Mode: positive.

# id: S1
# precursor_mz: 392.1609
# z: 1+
102.0919;0.041 "C5H12NO+"
130.0656;0.053 "C9H8N+"
137.0600;0.728 "C8H9O2+"
149.0238;0.020
169.0763;0.236 "C11H9N2+"
185.0714;0.035
197.0711;0.090 "C12H9N2O+"
225.0660;0.048 "C13H9N2O2+"
232.0764;0.035
233.0836;0.039
234.0912;0.122
240.1133;0.264 "C14H14N3O+"
248.1066;0.100
249.0808;0.020
250.0869;0.034
252.1024;0.176 "C16H14NO2+"
256.1082;0.340 "C14H14N3O2+"
264.1025;0.346 "C17H14NO2+"
265.1102;0.098
266.1181;0.069 "C17H16NO2+"
268.1084;1.000 "C15H14N3O2+"
276.1019;0.021
304.0967;0.069
392.1626;0.118 "C22H22N3O4+ (precursor)"
END
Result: C22H22N3O4+; most likely C22H21N3O4 as [M+H]+. No structure assigned. Class: Indoles and derivatives. tR 3.4 min.
Possible structures for C22H21N3O4 [M+H]+ (probability): 0.45 COc1cc(C2c3[nH]c4ccccc4c3CC3C(=O)N(C)CC(=O)N32)ccc1O; 0.55 something else

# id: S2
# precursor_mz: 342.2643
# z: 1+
60.0816;0.112 "C3H10N+"
83.0863;0.022
85.0291;1.000 "C4H5O2+"
144.1023;0.029
163.1481;0.067 "C12H19+"
181.1593;0.031
283.1909;0.067 "C16H27O4+"
342.2644;0.415 "C19H36NO4+ (precursor)"
END
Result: Lipid: CAR 12:1 (C19H35NO4, [M+H]+). The chain is known only by its carbons and double bonds. tR 5.0 min.

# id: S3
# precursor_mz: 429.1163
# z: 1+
51.9627;0.009
68.0471;0.011
87.0449;0.013 "C4H7O2+"
89.0605;0.024 "C4H9O2+"
119.0108;0.026 "C5H4NaO2+"
137.0216;0.033 "C5H6NaO3+"
163.0004;0.025 "C6H4NaO4+"
185.0959;0.066
199.0211;0.024
217.0322;0.050 "C6H10NaO7+"
253.0837;0.140
295.0940;0.019
319.0948;0.027 "C18H16NaO4+"
331.0953;0.043
349.1043;0.074
383.1086;0.022
393.0957;0.020
411.1060;0.187 "C20H20NaO8+"
429.1164;1.000 "C20H22NaO9+ (precursor)"
END
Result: The ion is C20H22NaO9+. tR 4.0 min.

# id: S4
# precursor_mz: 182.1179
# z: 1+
68.0503;0.053 "C4H6N+"
69.0706;0.039
80.0502;0.880 "C5H6N+"
94.0658;0.171 "C6H8N+"
126.0553;0.169 "C6H8NO2+"
136.1123;1.000 "C9H14N+"
182.1178;0.484 "C10H16NO2+ (precursor)"
END
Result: C10H16NO2+; most likely C10H15NO2 as [M+H]+. No structure assigned. Class: Carboxylic acids and derivatives. tR 4.7 min.
Possible structures for C10H15NO2 [M+H]+ (probability): 0.24 4-methyl-2-(1h-pyrrol-1-yl)pentanoic acid, CC(C)CC(C(=O)O)n1cccc1; 0.06 3-methyl-2-pyrrol-1-ylpentanoic acid, CCC(C)C(C(=O)O)n1cccc1; 0.70 something else

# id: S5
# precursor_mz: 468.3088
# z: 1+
60.0816;0.050 "C3H10N+"
86.0971;0.181 "C5H12N+"
104.1075;0.888 "C5H14NO+"
125.0001;0.065 "C2H6O4P+"
184.0736;1.000 "C5H15NO4P+"
285.2425;0.030
450.2985;0.059
468.3089;0.148 "C22H47NO7P+ (precursor)"
END
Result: lysophosphatidylcholine; LPC 14:0; C22H46NO7P; [M+H]+. The spectrum gives chain length, not branching or attachment site. tR 5.6 min.

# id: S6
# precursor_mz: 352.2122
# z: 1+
70.0659;1.000 "C4H8N+"
109.1018;0.044 "C8H13+"
116.0711;0.298 "C5H10NO2+"
139.0760;0.021
149.1327;0.031
151.1482;0.034
167.1437;0.023
195.1383;0.148 "C12H19O2+"
306.2068;0.639 "C18H28NO3+"
334.2016;0.060
352.2129;0.086 "C19H30NO5+ (precursor)"
END
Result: C19H30NO5+; most likely C19H29NO5 as [M+H]+. No structure assigned. Class: Carboxylic acids and derivatives. tR 4.6 min.

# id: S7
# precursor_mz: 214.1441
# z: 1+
69.0707;0.038
70.0659;0.047 "C4H8N+"
84.0814;0.024
86.0972;0.101 "C5H12N+"
97.0652;0.032
108.0813;0.022
110.0967;0.029
112.0762;0.048 "C6H10NO+"
126.1281;0.462 "C8H16N+"
128.1073;0.021
131.9300;0.034
149.9407;0.138
150.1281;0.121 "C10H16N+"
154.1229;0.023
156.1023;0.035
168.1385;1.000 "C10H18NO+"
172.1335;0.359 "C9H18NO2+"
214.1441;0.624 "C11H20NO3+ (precursor)"
END
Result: C11H20NO3+; most likely C11H19NO3 as [M+H]+. No structure assigned. Class: Carboxylic acids and derivatives. tR 3.9 min.
Possible structures for C11H19NO3 [M+H]+ (probability): 0.30 4-methyl-2-[[(Z)-4-oxopent-2-en-2-yl]amino]pentanoic acid, CC(=O)C=C(C)NC(CC(C)C)C(=O)O; 0.03 CCC(C)C(NC(C)=CC(C)=O)C(=O)O (in silico); 0.67 something else

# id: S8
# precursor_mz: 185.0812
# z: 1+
55.0188;0.045 "C3H3O+"
57.0344;0.411 "C3H5O+"
61.0293;0.044 "C2H5O2+"
67.0186;0.083 "C4H3O+"
69.0342;0.083 "C4H5O+"
69.0706;0.183 "C5H9+"
71.0498;0.046 "C4H7O+"
79.0550;0.235 "C6H7+"
81.0705;0.247 "C6H9+"
83.0499;0.079 "C5H7O+"
84.9604;0.315
85.0293;0.043 "C4H5O2+"
97.0654;0.267 "C6H9O+"
102.9706;0.096
107.0497;0.069 "C7H7O+"
111.0443;0.047 "C6H7O2+"
111.0809;0.112 "C7H11O+"
120.9813;0.048
125.0600;1.000 "C7H9O2+"
135.0442;0.372 "C8H7O2+"
139.0755;0.256 "C8H11O2+"
143.0705;0.123 "C7H11O3+"
143.9971;0.073
153.0549;0.808 "C8H9O3+"
157.0862;0.403 "C8H13O3+"
162.0077;0.124
167.0704;0.363 "C9H11O3+"
185.0812;0.246 "C9H13O4+ (precursor)"
END
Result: The ion is C9H13O4+. tR 3.5 min.

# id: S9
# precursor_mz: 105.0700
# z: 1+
53.0395;0.020 "C4H5+"
55.0187;0.011
64.0190;0.020
77.0394;0.007
79.0550;0.204 "C6H7+"
95.0497;0.081
103.0547;0.137
105.0704;1.000 "C8H9+ (precursor)"
END
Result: The ion is C8H9+. tR 5.1 min.

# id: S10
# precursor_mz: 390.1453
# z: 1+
130.0657;0.050 "C9H8N+ indolylmethyl (quinolinium)"
135.0444;0.918 "C8H7O2+"
169.0762;0.206 "C11H9N2+"
197.0711;0.079 "C12H9N2O+"
205.0888;0.026
232.0759;0.039 "C16H10NO+"
233.0841;0.089
240.1135;0.236 "C14H14N3O+"
250.0865;0.148 "C16H12NO2+"
262.0866;0.330 "C17H12NO2+"
263.0941;0.110
264.1025;0.094 "C17H14NO2+"
268.1085;1.000 "C15H14N3O2+"
274.0865;0.043 "C18H12NO2+"
302.0821;0.146 "C19H12NO3+"
390.1448;0.139 "C22H20N3O4+ (precursor)"
END
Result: Level 2: Tadalafil | C22H19N3O4 | [M+H]+ | CN1CC(=O)N2C(Cc3c([nH]c4ccccc34)C2c2ccc3c(c2)OCO3)C1=O. tR 4.6 min.

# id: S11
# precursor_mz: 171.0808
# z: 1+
55.0187;0.010 "C3H3O+"
72.0452;0.010
88.9534;0.010
89.0717;0.014
97.0082;0.028
106.9634;0.005
115.0546;0.016 "C9H7+"
120.0239;0.012
128.0624;0.131 "C10H8+•"
129.0703;0.033 "C10H9+"
130.0085;0.013
141.0701;0.008 "C11H9+"
143.0494;0.006
143.0858;0.186 "C11H11+"
145.0652;0.012 "C10H9O+"
148.0189;0.029
152.0623;0.022 "C12H8+•"
153.0701;0.112 "C12H9+"
155.0602;0.013
169.0650;0.009
171.0808;1.000 "C12H11O+ (precursor)"
END
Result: The ion is C12H11O+. tR 3.8 min.

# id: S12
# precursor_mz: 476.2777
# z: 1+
58.9345;0.044
62.0609;0.349 "C2H8NO+"
67.0550;0.101 "C5H7+"
69.0707;0.125 "C5H9+"
79.0548;0.080 "C6H7+"
81.0706;0.186 "C6H9+"
91.0550;0.084 "C7H7+"
93.0707;0.116 "C7H9+"
95.0861;0.181 "C7H11+"
105.0703;0.108 "C8H9+"
107.0862;0.080 "C8H11+"
109.1018;0.069 "C8H13+"
119.0860;0.199 "C9H11+"
121.1017;0.101 "C9H13+"
131.0863;0.054 "C10H11+"
187.1472;0.060
272.2437;0.057
304.2637;0.115
335.2587;1.000 "C21H35O3+"
338.1781;0.049
400.7203;0.057
END
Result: [M+H]+ of LPE 18:3, C23H42NO7P (rule-based lipid annotation). Double-bond position and branching are not determined. tR 5.7 min.

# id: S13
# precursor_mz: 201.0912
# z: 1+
99.0443;0.017
131.0857;0.023
144.0574;0.113 "C10H8O+•"
155.9751;0.019
159.0807;0.743 "C11H11O+"
159.1171;0.032
173.0964;0.018
177.9565;0.023
201.0913;1.000 "C13H13O2+ (precursor)"
END
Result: The ion is C13H13O2+. Class: Naphthalenes. tR 5.1 min.

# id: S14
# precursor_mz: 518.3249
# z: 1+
60.0818;0.061 "C3H10N+"
86.0971;0.168 "C5H12N+"
104.1076;0.803 "C5H14NO+"
125.0001;0.073 "C2H6O4P+"
184.0737;1.000 "C5H15NO4P+"
500.3120;0.044
518.3234;0.094 "C26H49NO7P+ (precursor)"
END
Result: LPC 18:3, C26H48NO7P, [M+H]+; lysophosphatidylcholine by its class-specific fragments. tR 5.7 min.

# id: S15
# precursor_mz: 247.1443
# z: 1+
60.0816;0.486 "C3H10N+ protonated trimethylamine"
118.0653;0.042 "C8H8N+"
124.0873;0.057
132.0660;0.041
144.0808;0.067 "C10H10N+"
146.0603;0.464 "C9H8NO+"
160.0610;0.047
188.0708;1.000 "C11H10NO2+"
247.1440;0.024 "C14H19N2O2+ (precursor)"
END
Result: Best structure, with high confidence: Hypaphorine, C[N+](C)(C)C(Cc1c[nH]c2ccccc12)C(=O)O (C14H19N2O2, [M]+). Class: Carboxylic acids and derivatives. tR 1.1 min.
Possible structures for C14H19N2O2 [M]+ (probability): 0.90 Hypaphorine, C[N+](C)(C)C(Cc1c[nH]c2ccccc12)C(=O)O; 0.10 something else

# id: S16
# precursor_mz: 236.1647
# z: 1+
121.0890;0.376 "C8H11N+•"
122.0969;0.051 "C8H12N+"
134.0967;0.131 "C9H12N+"
148.1123;0.039
190.1593;1.000 "C13H20N+"
236.1649;0.202 "C14H22NO2+ (precursor)"
END
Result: C14H22NO2+; most likely C14H21NO2 as [M+H]+. No structure assigned. Class: Carboxylic acids and derivatives. tR 5.5 min.
Possible structures for C14H21NO2 [M+H]+ (probability): 0.11 2-(2,6-dimethylanilino)-4-methylpentanoic acid, Cc1cccc(C)c1NC(CC(C)C)C(=O)O; 0.06 2-(3,5-dimethylanilino)-4-methylpentanoic acid, Cc1cc(C)cc(NC(CC(C)C)C(=O)O)c1; 0.83 something else

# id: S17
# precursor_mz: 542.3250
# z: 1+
60.0817;0.064 "C3H10N+"
86.0972;0.214 "C5H12N+"
104.1076;0.857 "C5H14NO+"
125.0002;0.078 "C2H6O4P+"
184.0737;1.000 "C5H15NO4P+"
524.3143;0.042
542.3246;0.078 "C28H49NO7P+ (precursor)"
END
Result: [M+H]+ of LPC 20:5, C28H48NO7P (rule-based lipid annotation). tR 5.7 min.

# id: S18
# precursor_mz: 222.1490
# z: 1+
121.0890;0.242 "C8H11N+•"
122.0968;0.029
176.1437;1.000 "C12H18N+"
222.1491;0.163 "C13H20NO2+ (precursor)"
END
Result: The ion is C13H20NO2+. Class: Carboxylic acids and derivatives. tR 5.1 min.

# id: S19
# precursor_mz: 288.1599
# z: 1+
60.0817;0.063 "C3H10N+"
69.0707;0.034
84.0815;0.049 "C5H10N+"
85.0292;0.686 "C4H5O2+"
86.0972;0.033
112.0761;0.062 "C6H10NO+"
115.0546;0.021
123.1172;0.029
127.1121;0.027
137.0599;0.224 "C8H9O2+"
143.0497;0.045 "C10H7O+"
144.1025;0.021
160.0522;0.033
161.0604;0.034
171.0443;0.052 "C11H7O2+"
175.0759;0.069 "C11H11O2+"
202.1081;0.039
203.0706;1.000 "C12H11O3+"
229.1441;0.047
288.1602;0.538 "C17H22NO3+ (precursor)"
END
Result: The ion is C17H22NO3+. Class: Phenols. tR 3.9 min.

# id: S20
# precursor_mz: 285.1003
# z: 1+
73.9923;0.046
198.0320;0.282 "C10H9KNO+"
226.0266;1.000 "C11H9KNO2+"
267.0282;0.053
285.1006;0.603 "C14H18KN2O2+ (precursor)"
END
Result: The ion is C14H18KN2O2+. Another ion of the same compound would help confirm this. tR 1.4 min.

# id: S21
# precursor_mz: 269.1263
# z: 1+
116.0775;0.023
182.0579;0.707 "C10H9NNaO+"
210.0529;1.000 "C11H9NNaO2+"
269.1262;0.242 "C14H18N2NaO2+ (precursor)"
END
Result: The ion is C14H18N2NaO2+. Another ion of the same compound would help confirm this. tR 1.4 min.

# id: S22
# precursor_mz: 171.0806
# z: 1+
55.0186;0.011 "C3H3O+"
72.0451;0.023
78.9977;0.006
83.0861;0.006
88.9533;0.013
89.0716;0.021
97.0082;0.041
115.0546;0.015 "C9H7+"
120.0242;0.023
128.0623;0.122 "C10H8+•"
129.0703;0.034 "C10H9+"
130.0079;0.018
141.0697;0.007
143.0858;0.195 "C11H11+"
145.0650;0.017 "C10H9O+"
147.9453;0.005
148.0185;0.060
152.0619;0.024 "C12H8+•"
153.0700;0.103 "C12H9+"
155.0605;0.016
169.0648;0.006
171.0806;1.000 "C12H11O+ (precursor)"
END
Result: The ion is C12H11O+. tR 3.2 min.

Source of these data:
Species: Homo sapiens
MS platform: Q Exactive
This injection: extract: methanol-water (4:1); method: C18 reverse phase, positive mode, Q Exactive; clinical group: Alzheimer's disease or chronic illness; material: blood plasma
Title: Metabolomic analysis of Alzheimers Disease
